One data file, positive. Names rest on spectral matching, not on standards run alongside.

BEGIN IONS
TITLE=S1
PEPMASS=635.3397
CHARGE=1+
86.096 134 C5H12N+
217.118 394 C9H17N2O4+
296.160 114 C14H22N3O4+
314.171 999 C14H24N3O5+
391.234 48 C20H31N4O4+
419.228 54
427.256 62
END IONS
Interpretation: Ion C30H47N6O9+, likely [M+H]+ of C30H46N6O9; structure open. Likely class: Polypeptides. Observed at 226 s.
Ranked candidates for C30H46N6O9 [M+H]+: CC(C)CC(NC(=O)C1CCCN1C(=O)C1CCC(=O)N1)C(=O)N1CCCC1C(=O)N1CCCC1C(=O)NC(C(=O)O)C(C)O (in silico) 0.13 | CCC(C)C(NC(=O)C1CCCN1C(=O)C1CCC(=O)N1)C(=O)N1CCCC1C(=O)N1CCCC1C(=O)NC(C(=O)O)C(C)O (in silico) 0.03 | other 0.84

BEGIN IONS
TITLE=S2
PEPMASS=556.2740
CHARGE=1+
86.096 89 C5H12N+
138.052 53 C5H9NNaO2+
213.123 38 C10H17N2O3+
215.140 48 C13H20NaO+
230.090 58 C10H13N3NaO2+
235.105 145 C10H16N2NaO3+
249.086 39 C12H13N2O4+
316.163 105 C15H23N3NaO3+
344.155 48 C13H22N5O6+
362.169 210 C16H25N3NaO5+
459.222 619
556.274 999 precursor
END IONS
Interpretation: Ion C26H39N5NaO7+, likely [M+Na]+ of C26H39N5O7; structure open. Likely class: Polypeptides. Observed at 237 s.
Ranked candidates for C26H39N5O7 [M+Na]+: CCC(C)C(NC(=O)C1CCCN1C(=O)C1CCC(=O)N1)C(=O)N1CCCC1C(=O)N1CCCC1C(=O)O (in silico) 0.09 | CC(C)CC(NC(=O)C1CCCN1C(=O)C1CCC(=O)N1)C(=O)N1CCCC1C(=O)N1CCCC1C(=O)O (in silico) 0.04 | other 0.87

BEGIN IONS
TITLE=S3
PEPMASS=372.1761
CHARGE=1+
84.044 918 C4H6NO+
86.060 59 C4H8NO+
86.096 999 C5H12N+
130.050 329 C5H8NO3+
132.102 264 C6H14NO2+
152.107 104 C9H14NO+
167.082 59 C8H11N2O2+
195.076 63 C9H11N2O3+
198.112 133 C10H16NO3+
223.071 144 C10H11N2O4+
241.082 137 C10H13N2O5+
326.171 96 C15H24N3O5+
END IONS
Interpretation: Ion formula C16H26N3O7+; adduct and structure open. Likely class: Carboxylic acids and derivatives. Observed at 214 s.

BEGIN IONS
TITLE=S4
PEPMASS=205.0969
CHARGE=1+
118.065 565 C8H8N+
120.080 115 C8H10N+
130.065 61 C9H8N+
132.081 118 C9H10N+
143.073 53
144.081 210 C10H10N+
146.060 999 C9H8NO+
159.091 80 C10H11N2+
170.060 41 C11H8NO+
188.071 249 C11H10NO2+
END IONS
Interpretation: Ion formula C11H13N2O2+; adduct and structure open. Likely class: Indoles and derivatives. Observed at 252 s.

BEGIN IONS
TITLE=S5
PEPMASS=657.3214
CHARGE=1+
90.869 36
228.216 38
274.154 66 C15H20N3O2+
287.160 59 C13H23N2O5+
316.165 45 C17H22N3O3+
336.154 61 C16H22N3O5+
373.949 39
459.222 163
510.271 54 C27H36N5O5+
531.729 41
556.276 676 C28H38N5O7+
595.322 286 C29H44N6NaO6+
613.300 71
639.305 86
657.323 999 precursor
END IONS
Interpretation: Ion C30H46N6NaO9+, likely [M+Na]+ of C30H46N6O9; structure open. Likely class: Polypeptides. Observed at 231 s.
Ranked candidates for C30H46N6O9 [M+Na]+: CC(C)CC(NC(=O)C1CCCN1C(=O)C1CCC(=O)N1)C(=O)N1CCCC1C(=O)N1CCCC1C(=O)NC(C(=O)O)C(C)O (in silico) 0.13 | CCC(C)C(NC(=O)C1CCCN1C(=O)C1CCC(=O)N1)C(=O)N1CCCC1C(=O)N1CCCC1C(=O)NC(C(=O)O)C(C)O (in silico) 0.07 | other 0.80

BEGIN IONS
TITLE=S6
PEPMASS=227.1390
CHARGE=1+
68.049 358 C4H6N+
69.070 40 C5H9+
70.065 137 C4H8N+
72.044 52 C3H6NO+
84.044 41
86.060 619 C4H8NO+
86.096 999 C5H12N+
114.055 209 C5H8NO2+
114.091 44 C6H12NO+
136.111 48 C9H14N+
153.139 80 C9H17N2+
181.134 61 C10H17N2O+
199.000 44
227.139 114 precursor
END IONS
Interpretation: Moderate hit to cyclo(L-Leu-L-4-Hyp), C1C(O)CC2C(=O)NC(CC(C)C)C(=O)N12; C11H18N2O3 as [M+H]+. The formula is firmer than the structure. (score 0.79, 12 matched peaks). Observed at 222 s.

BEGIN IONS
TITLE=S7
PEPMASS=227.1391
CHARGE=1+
68.049 346 C4H6N+
70.065 120 C4H8N+
86.060 589 C4H8NO+
86.096 999 C5H12N+
114.055 172 C5H8NO2+
114.091 52 C6H12NO+
136.111 46 C9H14N+
153.138 65 C9H17N2+
227.139 101 precursor
END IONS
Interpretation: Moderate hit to cyclo(L-Leu-L-4-Hyp), CC(C)CC1NC(=O)C2CC(O)CN2C1=O; C11H18N2O3 as [M+H]+. The formula is firmer than the structure. Observed at 247 s.

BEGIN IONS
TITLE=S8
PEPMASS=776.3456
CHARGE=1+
136.076 254 C8H10NO+
197.128 241 C10H17N2O2+
203.102 999 C8H15N2O4+
225.123 170 C11H17N2O3+
340.150 670 C15H22N3O6+
366.166 77
383.193 249 C17H27N4O6+
411.187 725 C18H27N4O7+
546.256 81
574.249 110
END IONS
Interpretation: Ion C35H50N7O13+, likely [M+H]+ of C35H49N7O13; structure open. Likely class: Polypeptides. Observed at 239 s.
Ranked candidates for C35H49N7O13 [M+H]+: CC(C)CC(NC(=O)C1CCC(=O)N1)C(=O)NC(CC(=O)O)C(=O)NC(C)C(=O)NC(Cc1ccc(O)cc1)C(=O)N1CCCC1C(=O)NC(CO)C(=O)O (in silico) 0.10 | other 0.90

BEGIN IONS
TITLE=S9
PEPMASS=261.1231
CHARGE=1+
65.038 41 C5H5+
68.049 178 C4H6N+
69.070 54 C5H9+
70.065 378 C4H8N+
84.044 280 C4H6NO+
86.060 367 C4H8NO+
86.096 548 C5H12N+
91.054 42 C7H7+
98.060 118 C5H8NO+
107.049 171 C7H7O+
114.055 148 C5H8NO2+
120.081 999 C8H10N+
130.050 49 C5H8NO3+
132.102 85
136.076 298 C8H10NO+
170.069 44
198.113 42
215.117 42 C13H15N2O+
261.126 86 precursor
END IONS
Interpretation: Ion formula C14H17N2O3+; adduct and structure open. Likely class: Carboxylic acids and derivatives. Observed at 233 s.

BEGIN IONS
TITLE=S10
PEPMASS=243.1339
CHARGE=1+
84.044 922 C4H6NO+
86.096 999 C5H12N+
132.102 209 C6H14NO2+
197.128 56 C10H17N2O2+
END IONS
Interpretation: Ion formula C11H19N2O4+; adduct and structure open. Likely class: Carboxylic acids and derivatives. Observed at 215 s.

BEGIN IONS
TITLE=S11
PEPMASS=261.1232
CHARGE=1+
68.049 180 C4H6N+
70.065 360 C4H8N+
83.049 53 C5H7O+
84.044 130 C4H6NO+
86.060 286 C4H8NO+
86.096 264 C5H12N+
91.054 41 C7H7+
98.060 112 C5H8NO+
107.049 152 C7H7O+
114.055 151 C5H8NO2+
120.081 999 C8H10N+
132.102 50
136.076 322 C8H10NO+
179.118 60 C10H15N2O+
261.125 51 precursor
END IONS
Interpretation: Ion C14H17N2O3+, likely [M+H]+ of C14H16N2O3; structure open. Likely class: Carboxylic acids and derivatives. Observed at 262 s.
Ranked candidates for C14H16N2O3 [M+H]+: cyclo(Phe-4-Hyp), O=C1C(Cc2ccccc2)N=C(O)C2CC(O)CN12 0.30 | cyclo(tyrosyl-prolyl), O=C1NC(Cc2ccc(O)cc2)C(=O)N2CCCC12 0.27 | cyclo(-L-Phe-D-6-Hyp), O=C1C(Cc2ccccc2)N=C(O)C2(O)CCCN12 0.09 | O=C1NC(Cc2ccccc2)C(=O)N2CCC(O)C12 0.03 | other 0.31

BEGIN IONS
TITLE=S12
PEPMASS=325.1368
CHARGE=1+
70.065 44 C4H8N+
154.084 56 C6H13NNaO2+
194.042 190 C7H9NNaO4+
212.053 999 C7H11NNaO5+
325.138 305 precursor
END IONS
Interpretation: Ion C13H22N2NaO6+, likely [M+Na]+ of C13H22N2O6; structure open. Likely class: Carboxylic acids and derivatives. Observed at 219 s.

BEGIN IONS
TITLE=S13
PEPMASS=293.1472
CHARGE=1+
86.060 96 C4H8NO+
138.052 880 C5H9NNaO2+
196.094 999 C8H15NNaO3+
293.147 377 precursor
END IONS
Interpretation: Ion C13H22N2NaO4+, likely [M+Na]+ of C13H22N2O4; structure open. Likely class: Carboxylic acids and derivatives. Observed at 251 s.
Ranked candidates for C13H22N2O4 [M+Na]+: CC(=O)NC(CC(C)C)C(=O)N1CCCC1C(=O)O 0.07 | CCC(C)C(NC(C)=O)C(=O)N1CCCC1C(=O)O (in silico) 0.04 | other 0.89

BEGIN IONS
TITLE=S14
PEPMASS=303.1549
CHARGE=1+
84.044 340 C4H6NO+
84.081 68 C5H10N+
86.096 802 C5H12N+
130.050 999 C5H8NO3+
132.102 122 C6H14NO2+
144.102 354 C7H14NO2+
152.107 55 C9H14NO+
170.118 103 C9H16NO2+
198.112 168 C10H16NO3+
END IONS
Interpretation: Ion C13H23N2O6+, likely [M+H]+ of C13H22N2O6; structure open. Likely class: Carboxylic acids and derivatives. Observed at 228 s.
Ranked candidates for C13H22N2O6 [M+H]+: CC(=O)NC(CCC(=O)NC(CC(C)C)C(=O)O)C(=O)O (in silico) 0.19 | other 0.81

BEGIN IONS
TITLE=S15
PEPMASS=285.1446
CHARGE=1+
70.065 72 C4H8N+
84.044 454 C4H6NO+
86.060 226 C4H8NO+
86.096 999 C5H12N+
97.029 45 C5H5O2+
98.060 56 C5H8NO+
114.055 90 C5H8NO2+
130.050 901 C5H8NO3+
142.050 67 C6H8NO3+
152.107 140 C9H14NO+
170.117 61 C9H16NO2+
198.112 111 C10H16NO3+
END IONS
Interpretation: Ion formula C13H21N2O5+; adduct and structure open. Likely class: Carboxylic acids and derivatives. Observed at 219 s.
Ranked candidates for C13H22N2O6 [M+H-H2O]+: CC(=O)NC(CCC(=O)NC(CC(C)C)C(=O)O)C(=O)O (in silico) 0.16 | other 0.84

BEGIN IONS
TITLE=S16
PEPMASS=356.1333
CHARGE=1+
84.044 236 C4H6NO+
102.055 46 C4H8NO2+
110.060 54 C6H8NO+
113.059 75 C6H9O2+
128.070 40 C6H10NO2+
130.050 84 C5H8NO3+
155.070 69 C8H11O3+
156.065 363 C7H10NO3+
174.076 112 C7H12NO4+
199.060 52 C9H11O5+
209.081 999 C11H13O4+
310.129 84 C15H20NO6+
356.134 76 precursor
END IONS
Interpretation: Ion C16H22NO8+, likely [M+H]+ of C16H21NO8; structure open. Likely class: Carboxylic acids and derivatives. Observed at 223 s.

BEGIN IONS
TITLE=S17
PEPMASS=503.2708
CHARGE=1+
70.065 125 C4H8N+
72.080 999 C4H10N+
84.044 109 C4H6NO+
86.096 431 C5H12N+
172.060 69 C7H10NO4+
213.161 51
215.140 109 C10H19N2O3+
233.149 79 C10H21N2O4+
243.134 109 C11H19N2O4+
271.129 131 C12H19N2O5+
289.050 44
314.208 84 C15H28N3O4+
END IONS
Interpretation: Ion C22H39N4O9+, likely [M+H]+ of C22H38N4O9; structure open. Likely class: Carboxylic acids and derivatives. Observed at 234 s.

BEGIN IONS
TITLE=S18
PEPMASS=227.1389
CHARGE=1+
67.054 42 C5H7+
68.049 314 C4H6N+
69.070 46 C5H9+
70.065 128 C4H8N+
72.044 40 C3H6NO+
81.069 45 C6H9+
86.060 544 C4H8NO+
86.096 999 C5H12N+
114.055 183 C5H8NO2+
136.112 59 C9H14N+
153.091 46
153.138 51 C9H17N2+
181.134 40 C10H17N2O+
227.139 74 precursor
END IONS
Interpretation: C11H18N2O3, [M+H]+: cyclo(L-Leu-L-4-Hyp) or an isomer (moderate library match). CC(C)CC1NC(=O)C2CC(O)CN2C1=O. (Organic acids and derivatives > Carboxylic acids and derivatives). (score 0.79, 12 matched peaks). Observed at 243 s.

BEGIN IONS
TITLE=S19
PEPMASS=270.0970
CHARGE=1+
85.028 50 C4H5O2+
98.060 137 C5H8NO+
124.039 75 C6H6NO2+
140.071 999 C7H10NO2+
166.050 532 C8H8NO3+
182.081 92 C9H12NO3+
206.081 63 C11H12NO3+
END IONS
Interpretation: Ion C12H16NO6+, likely [M+H]+ of C12H15NO6; structure open. Observed at 234 s.

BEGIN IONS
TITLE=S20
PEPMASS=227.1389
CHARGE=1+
68.049 394 C4H6N+
70.065 124 C4H8N+
86.060 603 C4H8NO+
86.096 999 C5H12N+
114.055 218 C5H8NO2+
114.091 56 C6H12NO+
136.112 45 C9H14N+
153.139 46 C9H17N2+
181.134 48 C10H17N2O+
227.139 81 precursor
END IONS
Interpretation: [M+H]+ of C11H18N2O3. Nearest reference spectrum cyclo(L-Leu-L-4-Hyp), N12CC(O)CC1C(=O)NC(CC(C)C)C2=O; the fit is partial, so an isomer is as likely. Class: Carboxylic acids and derivatives. Observed at 254 s.

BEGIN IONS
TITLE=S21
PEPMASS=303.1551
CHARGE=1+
84.044 362 C4H6NO+
86.060 89 C4H8NO+
86.096 642 C5H12N+
114.055 45 C5H8NO2+
130.050 999 C5H8NO3+
132.102 156 C6H14NO2+
152.107 69 C9H14NO+
198.112 131 C10H16NO3+
END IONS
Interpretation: Ion C13H23N2O6+, likely [M+H]+ of C13H22N2O6; structure open. Likely class: Carboxylic acids and derivatives. Observed at 219 s.
Ranked candidates for C13H22N2O6 [M+H]+: CC(=O)NC(CCC(=O)NC(CC(C)C)C(=O)O)C(=O)O (in silico) 0.19 | other 0.81

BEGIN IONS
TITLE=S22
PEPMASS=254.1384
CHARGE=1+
55.054 161 C4H7+
57.070 179 C4H9+
69.033 158 C4H5O+
79.054 62 C6H7+
81.070 82 C6H9+
83.049 42 C5H7O+
84.044 999 C4H6NO+
107.085 212 C8H11+
125.096 492 C8H13O+
130.050 726 C5H8NO3+
END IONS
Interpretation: Ion formula C13H20NO4+; adduct and structure open. Observed at 235 s.

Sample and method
Organism or sample type: Amycolatopsis japonicum
Mass spectrometer: Orbitrap ID-X
Preparation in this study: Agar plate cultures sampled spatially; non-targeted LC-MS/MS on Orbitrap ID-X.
Setting: agar plate
Study: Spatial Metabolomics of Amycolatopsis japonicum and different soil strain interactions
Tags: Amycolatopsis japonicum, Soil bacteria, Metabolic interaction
